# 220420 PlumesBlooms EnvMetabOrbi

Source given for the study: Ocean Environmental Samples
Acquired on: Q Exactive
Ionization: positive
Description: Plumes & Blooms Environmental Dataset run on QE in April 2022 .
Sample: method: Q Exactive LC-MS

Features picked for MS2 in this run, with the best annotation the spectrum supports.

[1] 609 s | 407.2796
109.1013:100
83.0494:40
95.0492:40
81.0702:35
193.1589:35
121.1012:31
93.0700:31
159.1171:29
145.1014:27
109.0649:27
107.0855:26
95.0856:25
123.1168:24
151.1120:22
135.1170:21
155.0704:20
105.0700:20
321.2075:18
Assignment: Ion formula C24H39O5+; adduct and structure open.
Annotated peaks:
- m/z 193.1589 C13H21O+
- m/z 159.1171 C12H15+
- m/z 155.0704 C8H11O3+
- m/z 151.1120 C10H15O+
- m/z 145.1014 C11H13+
- m/z 135.1170 C10H15+
- m/z 123.1168 C9H15+
- m/z 121.1012 C9H13+
- m/z 109.1013 C8H13+
- m/z 109.0649 C7H9O+
- m/z 107.0855 C8H11+
- m/z 105.0700 C8H9+
- m/z 95.0856 C7H11+
- m/z 95.0492 C6H7O+
- m/z 93.0700 C7H9+
- m/z 83.0494 C5H7O+
- m/z 81.0702 C6H9+

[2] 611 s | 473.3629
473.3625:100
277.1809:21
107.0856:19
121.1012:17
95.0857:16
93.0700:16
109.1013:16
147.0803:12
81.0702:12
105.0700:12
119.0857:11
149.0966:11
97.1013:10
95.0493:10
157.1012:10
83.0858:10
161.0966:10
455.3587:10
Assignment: Ion formula C30H49O4+; adduct and structure open.
Annotated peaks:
- m/z 473.3625 C30H49O4+ precursor
- m/z 277.1809 C17H25O3+
- m/z 161.0966 C11H13O+
- m/z 157.1012 C12H13+
- m/z 149.0966 C10H13O+
- m/z 147.0803 C10H11O+
- m/z 121.1012 C9H13+
- m/z 119.0857 C9H11+
- m/z 109.1013 C8H13+
- m/z 107.0856 C8H11+
- m/z 105.0700 C8H9+
- m/z 97.1013 C7H13+
- m/z 95.0857 C7H11+
- m/z 95.0493 C6H7O+
- m/z 93.0700 C7H9+
- m/z 83.0858 C6H11+
- m/z 81.0702 C6H9+

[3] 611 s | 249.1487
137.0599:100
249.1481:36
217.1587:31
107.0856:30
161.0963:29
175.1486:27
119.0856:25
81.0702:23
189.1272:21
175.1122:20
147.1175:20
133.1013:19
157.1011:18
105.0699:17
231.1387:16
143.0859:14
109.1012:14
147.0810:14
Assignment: Level 3: related to the [M+H]+ ion of 1,7,7-Trimethyl-1,2,3,3a,5a,6,7,8-Octahydrocyclopenta[c]pentalene-4-Carboxylic Acid, CC1CCC2C(C(=O)O)=CC3CC(C)(C)CC132, with +O -H2 (+13.9793 Da). 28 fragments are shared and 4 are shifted. So [M+H]+ of C15H20O3. Treat the relationship as a lead only.
Annotated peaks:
- m/z 249.1481 C15H21O3+ precursor
- m/z 231.1387 C15H19O2+
- m/z 189.1272 C13H17O+
- m/z 175.1486 C13H19+
- m/z 175.1122 C12H15O+
- m/z 161.0963 C11H13O+
- m/z 157.1011 C12H13+
- m/z 147.1175 C11H15+
- m/z 147.0810 C10H11O+
- m/z 143.0859 C11H11+
- m/z 137.0599 C8H9O2+
- m/z 133.1013 C10H13+
- m/z 119.0856 C9H11+
- m/z 109.1012 C8H13+
- m/z 107.0856 C8H11+
- m/z 105.0699 C8H9+
- m/z 81.0702 C6H9+

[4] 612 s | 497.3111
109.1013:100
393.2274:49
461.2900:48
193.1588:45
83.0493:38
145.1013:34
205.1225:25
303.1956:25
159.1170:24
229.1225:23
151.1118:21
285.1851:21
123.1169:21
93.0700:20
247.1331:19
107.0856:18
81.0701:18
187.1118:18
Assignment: Ion formula C27H45O8+; adduct and structure open.
Annotated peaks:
- m/z 461.2900 C27H41O6+
- m/z 393.2274 C22H33O6+
- m/z 303.1956 C19H27O3+
- m/z 247.1331 C15H19O3+
- m/z 229.1225 C15H17O2+
- m/z 205.1225 C13H17O2+
- m/z 193.1588 C13H21O+
- m/z 187.1118 C13H15O+
- m/z 159.1170 C12H15+
- m/z 151.1118 C10H15O+
- m/z 145.1013 C11H13+
- m/z 123.1169 C9H15+
- m/z 109.1013 C8H13+
- m/z 107.0856 C8H11+
- m/z 93.0700 C7H9+
- m/z 83.0493 C5H7O+
- m/z 81.0701 C6H9+

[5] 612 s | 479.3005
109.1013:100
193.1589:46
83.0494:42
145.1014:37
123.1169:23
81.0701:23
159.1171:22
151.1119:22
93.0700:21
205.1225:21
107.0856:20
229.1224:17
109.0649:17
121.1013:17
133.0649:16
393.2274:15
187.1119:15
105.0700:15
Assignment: Ion formula C27H43O7+; adduct and structure open.
Annotated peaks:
- m/z 393.2274 C22H33O6+
- m/z 229.1224 C15H17O2+
- m/z 205.1225 C13H17O2+
- m/z 193.1589 C13H21O+
- m/z 187.1119 C13H15O+
- m/z 159.1171 C12H15+
- m/z 151.1119 C10H15O+
- m/z 145.1014 C11H13+
- m/z 133.0649 C9H9O+
- m/z 123.1169 C9H15+
- m/z 121.1013 C9H13+
- m/z 109.1013 C8H13+
- m/z 109.0649 C7H9O+
- m/z 107.0856 C8H11+
- m/z 105.0700 C8H9+
- m/z 93.0700 C7H9+
- m/z 83.0494 C5H7O+
- m/z 81.0701 C6H9+

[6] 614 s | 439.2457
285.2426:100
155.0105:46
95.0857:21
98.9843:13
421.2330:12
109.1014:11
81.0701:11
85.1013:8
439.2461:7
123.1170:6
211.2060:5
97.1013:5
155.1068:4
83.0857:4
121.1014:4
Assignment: Ion formula C20H40O8P+; adduct and structure open. Class: Glycerophospholipids.
Annotated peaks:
- m/z 439.2461 C20H40O8P+ precursor
- m/z 285.2426 C17H33O3+
- m/z 211.2060 C14H27O+
- m/z 155.1068 C9H15O2+
- m/z 155.0105 C3H8O5P+
- m/z 123.1170 C9H15+
- m/z 121.1014 C9H13+
- m/z 109.1014 C8H13+
- m/z 98.9843 H4O4P+
- m/z 97.1013 C7H13+
- m/z 95.0857 C7H11+
- m/z 85.1013 C6H13+
- m/z 83.0857 C6H11+
- m/z 81.0701 C6H9+

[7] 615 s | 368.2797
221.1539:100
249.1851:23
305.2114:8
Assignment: Ion formula C21H38NO4+; adduct and structure open.
Annotated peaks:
- m/z 305.2114 C19H29O3+
- m/z 249.1851 C16H25O2+
- m/z 221.1539 C14H21O2+

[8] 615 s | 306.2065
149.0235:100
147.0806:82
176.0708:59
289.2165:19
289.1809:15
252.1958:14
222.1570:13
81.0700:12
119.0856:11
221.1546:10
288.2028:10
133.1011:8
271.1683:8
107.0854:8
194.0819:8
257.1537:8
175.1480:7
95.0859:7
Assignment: Ion formula C18H28NO3+; adduct and structure open.
Annotated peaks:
- m/z 289.1809 C18H25O3+
- m/z 257.1537 C17H21O2+
- m/z 252.1958 C15H26NO2+
- m/z 221.1546 C14H21O2+
- m/z 194.0819 C10H12NO3+
- m/z 176.0708 C10H10NO2+
- m/z 175.1480 C13H19+
- m/z 149.0235 C8H5O3+
- m/z 147.0806 C10H11O+
- m/z 133.1011 C10H13+
- m/z 119.0856 C9H11+
- m/z 107.0854 C8H11+
- m/z 95.0859 C7H11+
- m/z 81.0700 C6H9+

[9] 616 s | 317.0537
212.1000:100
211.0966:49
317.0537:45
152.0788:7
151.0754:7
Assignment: Unassigned.

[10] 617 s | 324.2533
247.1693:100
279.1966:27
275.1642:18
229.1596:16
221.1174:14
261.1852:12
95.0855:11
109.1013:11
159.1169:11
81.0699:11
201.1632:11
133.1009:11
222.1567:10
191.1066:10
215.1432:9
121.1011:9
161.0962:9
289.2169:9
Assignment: Ion formula C19H34NO3+; adduct and structure open.
Annotated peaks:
- m/z 289.2169 C19H29O2+
- m/z 261.1852 C17H25O2+
- m/z 247.1693 C16H23O2+
- m/z 229.1596 C16H21O+
- m/z 161.0962 C11H13O+
- m/z 159.1169 C12H15+
- m/z 133.1009 C10H13+
- m/z 121.1011 C9H13+
- m/z 109.1013 C8H13+
- m/z 95.0855 C7H11+
- m/z 81.0699 C6H9+

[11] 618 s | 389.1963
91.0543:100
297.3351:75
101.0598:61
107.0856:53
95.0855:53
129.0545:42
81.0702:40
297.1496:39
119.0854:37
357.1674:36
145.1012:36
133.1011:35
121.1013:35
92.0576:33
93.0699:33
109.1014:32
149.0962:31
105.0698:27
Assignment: Ion formula C22H29O6+; adduct and structure open.
Annotated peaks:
- m/z 297.1496 C19H21O3+
- m/z 149.0962 C10H13O+
- m/z 145.1012 C11H13+
- m/z 133.1011 C10H13+
- m/z 129.0545 C6H9O3+
- m/z 121.1013 C9H13+
- m/z 119.0854 C9H11+
- m/z 109.1014 C8H13+
- m/z 107.0856 C8H11+
- m/z 105.0698 C8H9+
- m/z 101.0598 C5H9O2+
- m/z 95.0855 C7H11+
- m/z 93.0699 C7H9+
- m/z 91.0543 C7H7+
- m/z 81.0702 C6H9+

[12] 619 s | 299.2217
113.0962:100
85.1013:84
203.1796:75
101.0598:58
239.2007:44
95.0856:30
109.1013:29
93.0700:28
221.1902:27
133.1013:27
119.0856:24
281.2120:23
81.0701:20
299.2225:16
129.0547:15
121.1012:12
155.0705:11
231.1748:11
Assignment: Ion formula C17H31O4+; adduct and structure open.
Annotated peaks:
- m/z 299.2225 C17H31O4+ precursor
- m/z 281.2120 C17H29O3+
- m/z 239.2007 C15H27O2+
- m/z 231.1748 C16H23O+
- m/z 221.1902 C15H25O+
- m/z 203.1796 C15H23+
- m/z 155.0705 C8H11O3+
- m/z 133.1013 C10H13+
- m/z 129.0547 C6H9O3+
- m/z 121.1012 C9H13+
- m/z 119.0856 C9H11+
- m/z 113.0962 C7H13O+
- m/z 109.1013 C8H13+
- m/z 101.0598 C5H9O2+
- m/z 95.0856 C7H11+
- m/z 93.0700 C7H9+
- m/z 85.1013 C6H13+
- m/z 81.0701 C6H9+

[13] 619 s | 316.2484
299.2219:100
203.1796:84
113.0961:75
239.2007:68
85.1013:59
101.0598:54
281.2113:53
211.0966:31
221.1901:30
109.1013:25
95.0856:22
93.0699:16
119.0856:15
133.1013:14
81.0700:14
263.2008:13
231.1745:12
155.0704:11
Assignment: Ion formula C17H34NO4+; adduct and structure open.
Annotated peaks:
- m/z 299.2219 C17H31O4+
- m/z 281.2113 C17H29O3+
- m/z 263.2008 C17H27O2+
- m/z 239.2007 C15H27O2+
- m/z 231.1745 C16H23O+
- m/z 221.1901 C15H25O+
- m/z 203.1796 C15H23+
- m/z 155.0704 C8H11O3+
- m/z 133.1013 C10H13+
- m/z 119.0856 C9H11+
- m/z 113.0961 C7H13O+
- m/z 109.1013 C8H13+
- m/z 101.0598 C5H9O2+
- m/z 95.0856 C7H11+
- m/z 93.0699 C7H9+
- m/z 85.1013 C6H13+
- m/z 81.0700 C6H9+

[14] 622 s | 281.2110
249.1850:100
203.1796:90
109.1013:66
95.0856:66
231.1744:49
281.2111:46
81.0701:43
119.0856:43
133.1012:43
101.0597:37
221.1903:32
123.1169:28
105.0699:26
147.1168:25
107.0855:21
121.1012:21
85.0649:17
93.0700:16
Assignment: Ion formula C17H29O3+; adduct and structure open. Possibly an in-source product of 12.
Annotated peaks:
- m/z 281.2111 C17H29O3+ precursor
- m/z 249.1850 C16H25O2+
- m/z 231.1744 C16H23O+
- m/z 221.1903 C15H25O+
- m/z 203.1796 C15H23+
- m/z 147.1168 C11H15+
- m/z 133.1012 C10H13+
- m/z 123.1169 C9H15+
- m/z 121.1012 C9H13+
- m/z 119.0856 C9H11+
- m/z 109.1013 C8H13+
- m/z 107.0855 C8H11+
- m/z 105.0699 C8H9+
- m/z 101.0597 C5H9O2+
- m/z 95.0856 C7H11+
- m/z 93.0700 C7H9+
- m/z 85.0649 C5H9O+
- m/z 81.0701 C6H9+

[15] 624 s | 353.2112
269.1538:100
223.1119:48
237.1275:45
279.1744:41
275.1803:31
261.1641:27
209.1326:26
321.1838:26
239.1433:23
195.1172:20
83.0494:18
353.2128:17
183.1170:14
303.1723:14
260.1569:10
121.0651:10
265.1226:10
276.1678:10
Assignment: Ion formula C23H29O3+; adduct and structure open.
Annotated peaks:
- m/z 353.2128 C23H29O3+ precursor
- m/z 279.1744 C20H23O+
- m/z 275.1803 C21H23+
- m/z 269.1538 C18H21O2+
- m/z 265.1226 C18H17O2+
- m/z 261.1641 C20H21+
- m/z 260.1569 C20H20+•
- m/z 239.1433 C17H19O+
- m/z 237.1275 C17H17O+
- m/z 223.1119 C16H15O+
- m/z 209.1326 C16H17+
- m/z 195.1172 C15H15+
- m/z 183.1170 C14H15+
- m/z 121.0651 C8H9O+
- m/z 83.0494 C5H7O+

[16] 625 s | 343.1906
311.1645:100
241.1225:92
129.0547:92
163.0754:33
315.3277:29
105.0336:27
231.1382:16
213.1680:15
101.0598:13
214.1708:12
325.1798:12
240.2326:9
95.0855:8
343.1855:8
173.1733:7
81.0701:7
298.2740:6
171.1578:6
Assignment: Ion formula C21H27O4+; adduct and structure open.
Annotated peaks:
- m/z 325.1798 C21H25O3+
- m/z 311.1645 C20H23O3+
- m/z 241.1225 C16H17O2+
- m/z 231.1382 C15H19O2+
- m/z 214.1708 C16H22+•
- m/z 163.0754 C10H11O2+
- m/z 129.0547 C6H9O3+
- m/z 105.0336 C7H5O+
- m/z 101.0598 C5H9O2+
- m/z 95.0855 C7H11+
- m/z 81.0701 C6H9+

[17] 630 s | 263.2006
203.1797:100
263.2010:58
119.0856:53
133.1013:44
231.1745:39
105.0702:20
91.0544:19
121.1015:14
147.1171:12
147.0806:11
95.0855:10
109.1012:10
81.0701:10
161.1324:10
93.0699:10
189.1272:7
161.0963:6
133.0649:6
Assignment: Ion formula C17H27O2+; adduct and structure open.
Annotated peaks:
- m/z 263.2010 C17H27O2+ precursor
- m/z 231.1745 C16H23O+
- m/z 203.1797 C15H23+
- m/z 189.1272 C13H17O+
- m/z 161.1324 C12H17+
- m/z 161.0963 C11H13O+
- m/z 147.1171 C11H15+
- m/z 147.0806 C10H11O+
- m/z 133.1013 C10H13+
- m/z 133.0649 C9H9O+
- m/z 121.1015 C9H13+
- m/z 119.0856 C9H11+
- m/z 109.1012 C8H13+
- m/z 105.0702 C8H9+
- m/z 95.0855 C7H11+
- m/z 93.0699 C7H9+
- m/z 91.0544 C7H7+
- m/z 81.0701 C6H9+

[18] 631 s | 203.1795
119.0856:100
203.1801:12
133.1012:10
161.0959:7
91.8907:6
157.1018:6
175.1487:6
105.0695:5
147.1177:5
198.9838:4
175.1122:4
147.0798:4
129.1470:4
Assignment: Ion formula C15H23+; adduct and structure open.
Annotated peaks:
- m/z 203.1801 C15H23+ precursor
- m/z 175.1487 C13H19+
- m/z 147.1177 C11H15+
- m/z 133.1012 C10H13+
- m/z 119.0856 C9H11+
- m/z 105.0695 C8H9+

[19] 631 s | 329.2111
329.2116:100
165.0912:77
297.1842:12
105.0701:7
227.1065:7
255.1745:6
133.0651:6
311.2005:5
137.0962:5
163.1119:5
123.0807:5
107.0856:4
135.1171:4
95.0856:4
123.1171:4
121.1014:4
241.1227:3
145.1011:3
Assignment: Ion formula C21H29O3+; adduct and structure open.
Annotated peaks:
- m/z 329.2116 C21H29O3+ precursor
- m/z 311.2005 C21H27O2+
- m/z 297.1842 C20H25O2+
- m/z 255.1745 C18H23O+
- m/z 241.1227 C16H17O2+
- m/z 227.1065 C15H15O2+
- m/z 165.0912 C10H13O2+
- m/z 163.1119 C11H15O+
- m/z 145.1011 C11H13+
- m/z 137.0962 C9H13O+
- m/z 135.1171 C10H15+
- m/z 133.0651 C9H9O+
- m/z 123.1171 C9H15+
- m/z 123.0807 C8H11O+
- m/z 121.1014 C9H13+
- m/z 107.0856 C8H11+
- m/z 105.0701 C8H9+
- m/z 95.0856 C7H11+

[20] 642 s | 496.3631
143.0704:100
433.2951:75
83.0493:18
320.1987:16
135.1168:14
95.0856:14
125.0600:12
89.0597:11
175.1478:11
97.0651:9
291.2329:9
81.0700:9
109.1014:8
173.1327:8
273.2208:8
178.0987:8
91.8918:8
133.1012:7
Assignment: Ion C28H50NO6+, likely [M+NH4]+ of C28H46O6; structure open.
Annotated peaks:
- m/z 433.2951 C26H41O5+
- m/z 320.1987 C19H28O4+•
- m/z 291.2329 C19H31O2+
- m/z 273.2208 C19H29O+
- m/z 175.1478 C13H19+
- m/z 173.1327 C13H17+
- m/z 143.0704 C7H11O3+
- m/z 135.1168 C10H15+
- m/z 133.1012 C10H13+
- m/z 125.0600 C7H9O2+
- m/z 109.1014 C8H13+
- m/z 97.0651 C6H9O+
- m/z 95.0856 C7H11+
- m/z 83.0493 C5H7O+
- m/z 81.0700 C6H9+

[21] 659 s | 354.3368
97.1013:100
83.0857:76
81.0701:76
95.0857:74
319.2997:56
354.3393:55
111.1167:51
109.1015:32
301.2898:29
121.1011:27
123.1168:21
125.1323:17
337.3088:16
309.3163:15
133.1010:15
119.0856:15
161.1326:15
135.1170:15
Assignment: No annotation.

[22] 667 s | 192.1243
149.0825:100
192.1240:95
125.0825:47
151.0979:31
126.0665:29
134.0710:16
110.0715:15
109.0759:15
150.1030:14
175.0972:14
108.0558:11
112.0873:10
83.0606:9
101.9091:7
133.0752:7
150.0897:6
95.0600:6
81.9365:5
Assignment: Ion formula C9H14N5+; adduct and structure open.
Annotated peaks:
- m/z 192.1240 C9H14N5+ precursor
- m/z 175.0972 C9H11N4+
- m/z 151.0979 C7H11N4+
- m/z 150.1030 C8H12N3+
- m/z 149.0825 C7H9N4+
- m/z 134.0710 C7H8N3+
- m/z 133.0752 C8H9N2+
- m/z 125.0825 C5H9N4+
- m/z 112.0873 C5H10N3+
- m/z 110.0715 C5H8N3+
- m/z 109.0759 C6H9N2+
- m/z 108.0558 C5H6N3+
- m/z 95.0600 C5H7N2+
- m/z 83.0606 C4H7N2+

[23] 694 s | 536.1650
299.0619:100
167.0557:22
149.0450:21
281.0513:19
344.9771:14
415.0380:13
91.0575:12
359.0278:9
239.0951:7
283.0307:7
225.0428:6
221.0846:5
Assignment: Not annotated.

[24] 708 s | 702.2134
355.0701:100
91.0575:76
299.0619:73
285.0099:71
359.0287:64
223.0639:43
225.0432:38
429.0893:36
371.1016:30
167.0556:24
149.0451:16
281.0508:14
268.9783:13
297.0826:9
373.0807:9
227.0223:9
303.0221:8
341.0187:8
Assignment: Unknown.

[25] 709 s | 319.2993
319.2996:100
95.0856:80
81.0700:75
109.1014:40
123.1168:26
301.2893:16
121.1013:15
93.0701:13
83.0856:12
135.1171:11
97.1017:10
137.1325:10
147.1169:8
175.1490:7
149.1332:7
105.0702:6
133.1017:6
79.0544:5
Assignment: Ion formula C22H39O+; adduct and structure open. Class: Fatty Acyls.
Annotated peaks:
- m/z 319.2996 C22H39O+ precursor
- m/z 301.2893 C22H37+
- m/z 175.1490 C13H19+
- m/z 149.1332 C11H17+
- m/z 147.1169 C11H15+
- m/z 137.1325 C10H17+
- m/z 135.1171 C10H15+
- m/z 133.1017 C10H13+
- m/z 123.1168 C9H15+
- m/z 121.1013 C9H13+
- m/z 109.1014 C8H13+
- m/z 105.0702 C8H9+
- m/z 97.1017 C7H13+
- m/z 95.0856 C7H11+
- m/z 93.0701 C7H9+
- m/z 83.0856 C6H11+
- m/z 81.0700 C6H9+
- m/z 79.0544 C6H7+
